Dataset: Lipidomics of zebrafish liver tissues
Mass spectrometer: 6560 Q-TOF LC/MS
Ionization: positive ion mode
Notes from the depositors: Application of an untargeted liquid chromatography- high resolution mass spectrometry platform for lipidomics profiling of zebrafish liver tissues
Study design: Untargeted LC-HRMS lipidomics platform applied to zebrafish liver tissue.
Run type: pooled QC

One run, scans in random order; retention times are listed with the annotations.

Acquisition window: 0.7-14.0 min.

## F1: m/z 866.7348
91.0542	237	C7H7+
285.2245	266
521.4578	330	C33H61O4+
547.4739	999
569.4597	373	C37H61O4+
571.4726	230	C37H63O4+
573.4875	285	C37H65O4+
593.4604	245	C35H63NO6+•
595.4725	300	C39H63O4+
601.5212	696
Annotation: Composition C55H96NO6+; not identified further. Class: Glycerolipids. Estimated probability 0.98. tR 7.6 min.

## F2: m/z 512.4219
89.0587	999	C4H9O2+
100.1107	244
133.0863	280	C6H13O3+
133.8359	45
177.1112	157	C8H17O4+
239.1486	75	C10H23O6+
269.1519	32
327.2085	123
Annotation: Ion C26H58NO8+, likely [M+NH4]+ of C26H54O8; structure open. Class: Organooxygen compounds. Estimated probability 0.91. tR 8.3 min.
Chance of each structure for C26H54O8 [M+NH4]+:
0.30 Dodecylheptaglycol, CCCCCCCCCCCCOCCOCCOCCOCCOCCOCCOCCO
0.05 CCCCCCCCCCC(C)OCCOCCOCCOCCOCCOCCOCCO (in silico)
0.65 none of these

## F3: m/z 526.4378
73.0652	316	C4H9O+
89.0591	106
132.0906	218
133.0859	195
177.1146	206
201.1096	200
327.2026	999	C14H31O8+
328.2070	143
508.3988	89
526.4307	328	C27H60NO8+ (precursor)
Annotation: Composition C27H60NO8+; not identified further. Estimated probability 0.97. tR 8.9 min.

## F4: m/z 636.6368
250.2531	82	C17H32N+
252.2714	187
264.2689	999	C18H34N+
265.2727	70
271.2385	47
278.2862	78
282.2806	129	C18H36NO+
283.2784	49
600.6024	72
618.6214	92	C41H80NO2+ (H2O lost)
Annotation: Lipid: Cer 18:1;O2/23:0 (C41H81NO3, [M+H]+). tR 7.3 min.

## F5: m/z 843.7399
86.0969	35
124.9979	23
184.0733	999	C5H15NO4P+
185.0783	31
186.0797	12
229.0773	14
281.0540	16
383.3600	17
563.3995	16
826.7213	21
Annotation: Fragments are those of a sphingomyelin. Mass fits SM 44:1;O2, C49H99N2O6P, as [M+H]+. tR 7.4 min.

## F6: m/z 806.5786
144.1390	34	C8H18NO+
184.0727	353	C5H15NO4P+
262.2230	86
537.4818	47
547.4710	99	C35H63O4+
561.4896	34
589.5224	36
789.6830	36
806.5699	999	C46H81NO8P+ (precursor)
Annotation: [M+H]+ of PC 38:6, C46H80NO8P (rule-based lipid annotation). tR 7.7 min.

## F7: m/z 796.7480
100.1099	30
495.4404	108	C31H59O4+
523.4736	999	C33H63O4+
523.6337	29
524.4732	107
551.5061	388	C35H67O4+
Annotation: [M+NH4]+ of TG 46:0, C49H94O6 (rule-based lipid annotation). tR 7.9 min.

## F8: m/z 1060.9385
121.0514	340
197.1304	147
311.2390	282
371.2154	151
395.3513	189	C25H47O3+
705.5817	567	C47H77O4+
706.5852	161
715.6607	999	C47H87O4+
716.6578	180	C46H86NO4+
1060.9249	402	C69H122NO6+ (precursor)
Annotation: Composition C69H122NO6+; not identified further. Estimated probability 0.93. tR 8.2 min.

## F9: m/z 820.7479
184.0714	140
521.4562	253	C33H61O4+
523.4714	697	C33H63O4+
524.4820	174
547.4727	999	C35H63O4+
548.4781	167
549.4846	607	C35H65O4+
550.4879	233
551.4999	260	C35H67O4+
575.5014	832	C37H67O4+
Annotation: triacylglycerol; TG 48:2; C51H94O6; [M+NH4]+. Only the total of carbons and double bonds is known. tR 7.9 min.

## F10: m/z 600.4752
89.0609	708
133.0855	999	C6H13O3+
173.0948	154	C12H13O+
177.1139	227	C11H15NO+•
201.1087	83
213.2198	51	C14H29O+
291.1946	132	C18H27O3+
415.2505	201	C18H39O10+
465.2391	153
564.4861	91
Annotation: Composition C30H66NO10+; not identified further. Class: Organooxygen compounds. Estimated probability 1.00. tR 9.2 min.

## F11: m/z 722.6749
337.2737	223	C21H37O3+
339.2885	571	C21H39O3+
367.3211	847	C23H43O3+
367.3637	150
368.3266	152
395.3536	845
398.2779	594
423.3856	226	C27H51O3+
687.6301	999	C45H83O4+ (H2O + NH3 lost)
688.6353	174
Annotation: Composition C45H88NO5+; not identified further. Estimated probability 0.99. tR 7.5 min.

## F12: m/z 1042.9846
139.0514	157
177.1613	228
601.5215	186	C39H69O4+
659.5858	185	C42H77NO4+•
687.6257	999	C45H83O4+
688.6304	235
715.6581	363	C47H87O4+
741.6753	142	C49H89O4+
746.7035	145	C48H92NO4+
843.6335	192
Annotation: Ion formula probably C67H128NO6+. tR 8.5 min.

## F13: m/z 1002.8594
191.1732	206
197.1282	162
269.2297	106
293.2242	424	C22H29+
311.2354	173	C22H31O+
657.5775	999	C43H77O4+
658.9058	158
705.5841	227	C47H77O4+
967.8004	164
985.8141	284	C65H109O6+ (NH3 lost)
Annotation: Ion C65H112NO6+, likely [M+NH4]+ of C65H108O6; structure open. Estimated probability 1.00. tR 8.0 min.

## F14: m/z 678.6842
60.0451	71	C2H6NO+
252.2639	113
264.2689	999	C18H34N+
265.2729	123
278.2846	131	C19H36N+
282.1937	67
282.2793	109	C18H36NO+
642.6537	129	C44H84NO+ (2 H2O lost)
660.6647	398	C44H86NO2+ (H2O lost)
661.6761	75
Annotation: Cer 18:1;O2/26:0, C44H87NO3, [M+H]+; ceramide by its class-specific fragments. tR 7.5 min.

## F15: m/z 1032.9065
107.0469	307
227.1395	172
293.2258	271	C22H29+
419.3143	206	C26H43O4+
650.5221	200	C43H70O4+•
687.6317	999
688.6296	597
713.6440	176	C47H85O4+
1015.8571	185
1032.8958	459	C67H118NO6+ (precursor)
Annotation: Composition C67H118NO6+; not identified further. Class: Glycerolipids. Estimated probability 1.00. tR 8.2 min.

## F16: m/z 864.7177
545.4554	49	C35H61O4+
549.4845	58	C35H65O4+
567.4405	75	C37H59O4+
569.4561	66	C37H61O4+
591.4976	68	C37H67O5+
597.4876	90	C39H65O4+
599.4999	73	C39H67O4+
847.6776	143	C55H91O6+ (NH3 lost)
847.7283	52
864.7078	999	C55H94NO6+ (precursor)
Annotation: triacylglycerol; TG 52:8; C55H90O6; [M+NH4]+. tR 7.4 min.

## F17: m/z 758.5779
147.0664	96
184.0736	999	C5H15NO4P+
185.0777	122
221.0866	40
489.2062	89
758.5756	174	C42H81NO8P+ (precursor)
Annotation: phosphatidylcholine; PC 34:2; C42H80NO8P; [M+H]+. tR 8.2 min.

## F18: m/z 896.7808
141.1265	203	C9H17O+
171.1143	169
293.2230	171
551.5034	999	C35H67O4+
577.5164	234	C37H69O4+
578.5196	198
599.5014	174	C39H67O4+
601.5215	198	C39H69O4+
623.5009	304	C41H67O4+
625.5284	137
Annotation: Lipid: TG 54:6 (C57H98O6, [M+NH4]+). Only the total of carbons and double bonds is known. tR 7.9 min.

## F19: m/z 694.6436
69.0706	81	C5H9+
337.2692	165
339.2906	982	C21H39O3+
367.3219	146	C23H43O3+
395.3534	979	C25H47O3+
396.3591	78
397.3681	142	C25H49O3+
423.3825	49	C27H51O3+
659.5981	999	C43H79O4+ (H2O + NH3 lost)
660.6041	237
Annotation: Head-group and chain ions give diacylglycerol: DG 18:1_22:1, C43H80O5, [M+NH4]+. tR 7.4 min.

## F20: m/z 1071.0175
231.2020	144
279.2267	134
446.1283	276
455.3501	169	C30H47O3+
657.5790	223	C43H77O4+
659.5853	137	C42H77NO4+•
687.6320	185	C45H83O4+
715.6587	999	C47H87O4+
716.6595	538
1071.0084	357	C69H132NO6+ (precursor)
Annotation: Ion C69H132NO6+, likely [M+NH4]+ of C69H128O6; structure open. Class: Glycerolipids. Estimated probability 0.99. tR 8.5 min.
